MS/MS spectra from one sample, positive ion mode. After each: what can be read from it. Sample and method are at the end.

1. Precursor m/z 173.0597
91.0541	5 [C7H7+],
103.0542	6 [C8H7+],
115.0542	74 [C9H7+],
117.0698	83 [C9H9+],
131.0855	13,
145.0647	100 [C10H9O+],
145.1011	7,
155.0602	29,
161.0597	9,
173.0596	81 [C11H9O2+ (precursor)]
-> The ion is C11H9O2+. Confidence 1.00. Retention 233 s.

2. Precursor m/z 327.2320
107.0854	11 [C8H11+],
119.0853	12 [C9H11+],
121.1012	13,
145.1010	18 [C11H13+],
147.1167	12 [C11H15+],
159.1169	13 [C12H15+],
171.1169	11 [C13H15+],
199.1479	13 [C15H19+],
253.1950	43 [C19H25+],
327.2320	100 [C22H31O2+ (precursor)]
-> The ion is C22H31O2+. Confidence 0.99. Retention 234 s.

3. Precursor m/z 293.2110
71.0494	54 [C4H7O+],
107.0855	62 [C8H11+],
123.0804	51 [C8H11O+],
125.0960	48 [C8H13O+],
127.1117	100 [C8H15O+],
149.0960	38 [C10H13O+],
155.1066	50 [C9H15O2+],
189.1272	51 [C13H17O+],
275.2002	34 [C18H27O2+],
293.2112	70 [C18H29O3+ (precursor)]
-> The ion is C18H29O3+. Confidence 1.00. Retention 234 s.

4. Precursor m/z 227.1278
81.0701	18 [C6H9+],
93.0699	22 [C7H9+],
95.0855	30 [C7H11+],
107.0855	28 [C8H11+],
109.1012	20 [C8H13+],
125.0960	27 [C8H13O+],
135.1167	47 [C10H15+],
145.1012	23 [C11H13+],
163.1116	61 [C11H15O+],
227.1269	100 [C12H19O4+ (precursor)]
-> The ion is C12H19O4+. Confidence 1.00. Retention 235 s.

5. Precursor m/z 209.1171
79.0543	44 [C6H7+],
81.0700	45 [C6H9+],
93.0699	84 [C7H9+],
95.0855	100 [C7H11+],
107.0855	67 [C8H11+],
121.1011	46,
125.0596	58 [C7H9O2+],
135.1167	95 [C10H15+],
145.1010	68 [C11H13+],
163.1116	92 [C11H15O+]
-> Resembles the [M+H]+ spectrum of Dihydroactinidiolide (CC1(C)CCCC2(C)OC(=O)C=C12, m/z 181.1223); the precursor differs by +CO. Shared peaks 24, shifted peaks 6. So [M+H]+ of C12H16O3. The formula is firmer than the structure. Retention 235 s.

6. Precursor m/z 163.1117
79.0543	32 [C6H7+],
93.0698	47 [C7H9+],
105.0334	46 [C7H5O+],
105.0698	20 [C8H9+],
107.0854	42 [C8H11+],
117.0697	28 [C9H9+],
119.0854	18 [C9H11+],
135.1166	33 [C10H15+],
145.1010	62 [C11H13+],
163.1115	100 [C11H15O+ (precursor)]
-> The ion is C11H15O+. Confidence 1.00. Retention 235 s.

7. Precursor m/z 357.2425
81.0699	12 [C6H9+],
95.0856	17 [C7H11+],
107.0856	17 [C8H11+],
119.0854	13 [C9H11+],
159.1168	13 [C12H15+],
197.1322	13 [C15H17+],
293.2260	11 [C22H29+],
321.2219	35 [C23H29O+],
339.2318	59 [C23H31O2+],
357.2423	100 [C23H33O3+ (precursor)]
-> The ion is C23H33O3+. Confidence 1.00. Retention 236 s.

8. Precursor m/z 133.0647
55.0183	2,
79.0544	4 [C6H7+],
91.0542	6 [C7H7+],
103.0540	3 [C8H7+],
105.0698	66 [C8H9+],
115.0542	2,
131.0854	2,
133.0647	100 [C9H9O+ (precursor)]
-> The ion is C9H9O+. Confidence 1.00. Retention 237 s.

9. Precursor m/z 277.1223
109.0648	3 [C7H9O+],
125.0596	3 [C7H9O2+],
191.1062	3,
231.1169	9 [C18H15+],
249.0907	20 [C17H13O2+],
249.1272	7 [C18H17O+],
259.1117	20 [C19H15O+],
262.0984	9 [C18H14O2+•],
263.1064	2 [C18H15O2+],
277.1219	100 [C19H17O2+ (precursor)]
-> The ion is C19H17O2+. Confidence 1.00. Retention 237 s.

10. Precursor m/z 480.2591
85.0284	5 [C4H5O2+],
93.0701	4,
107.0491	100 [C7H7O+],
121.1009	3,
133.0648	5 [C9H9O+],
189.1276	24 [C13H17O+],
191.0699	5,
283.1693	41 [C19H23O2+],
351.8308	3,
480.2639	10 [C25H38NO8+ (precursor)]
-> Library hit: 2-[1,7-bis(4-hydroxyphenyl)heptan-3-yloxy]-6-(hydroxymethyl)oxane-3,4,5-triol; C25H34O8; [M+NH4]+; OCC1OC(OC(CCCCc2ccc(O)cc2)CCc2ccc(O)cc2)C(O)C(O)C1O. Stereochemistry is not determined. Retention 238 s.

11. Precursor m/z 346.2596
60.0449	56,
107.0853	41 [C8H11+],
123.0805	30 [C8H11O+],
127.1116	44 [C8H15O+],
175.1477	33 [C13H19+],
193.1585	72,
211.1692	100 [C13H23O2+],
275.2000	36 [C18H27O2+],
293.2107	44 [C18H29O3+],
311.2214	91 [C18H31O4+]
-> The ion is C18H36NO5+. Confidence 0.96. Retention 238 s.

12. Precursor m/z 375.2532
107.0856	72 [C8H11+],
109.0648	58 [C7H9O+],
119.0856	60 [C9H11+],
123.0804	67 [C8H11O+],
149.0958	60 [C10H13O+],
161.0961	59 [C11H13O+],
163.1117	68 [C11H15O+],
339.2317	79 [C23H31O2+],
357.2422	100 [C23H33O3+],
375.2538	80 [C23H35O4+ (precursor)]
-> C23H35O4+; most likely C23H34O4 as [M+H]+. No structure assigned. Confidence 0.82. Retention 240 s.
Chance of each structure for C23H34O4 [M+H]+: CC=C(C)C1C(C=CC=C(C)C(C)=O)C2CC(O)C(C)(O)CC2C2OC21C 0.09; Calcitroate, C=C1C(=CC=C2CCCC3(C)C2CCC3C(C)CC(=O)O)CC(O)CC1O 0.04; CC(=CC=CC=CC(C)CC(C)C(=O)CO)CCC1CCC(C)=C(C=O)O1 0.04; not listed 0.83

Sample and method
Source given for the study: environmental samples
MS platform: Q Exactive
Method: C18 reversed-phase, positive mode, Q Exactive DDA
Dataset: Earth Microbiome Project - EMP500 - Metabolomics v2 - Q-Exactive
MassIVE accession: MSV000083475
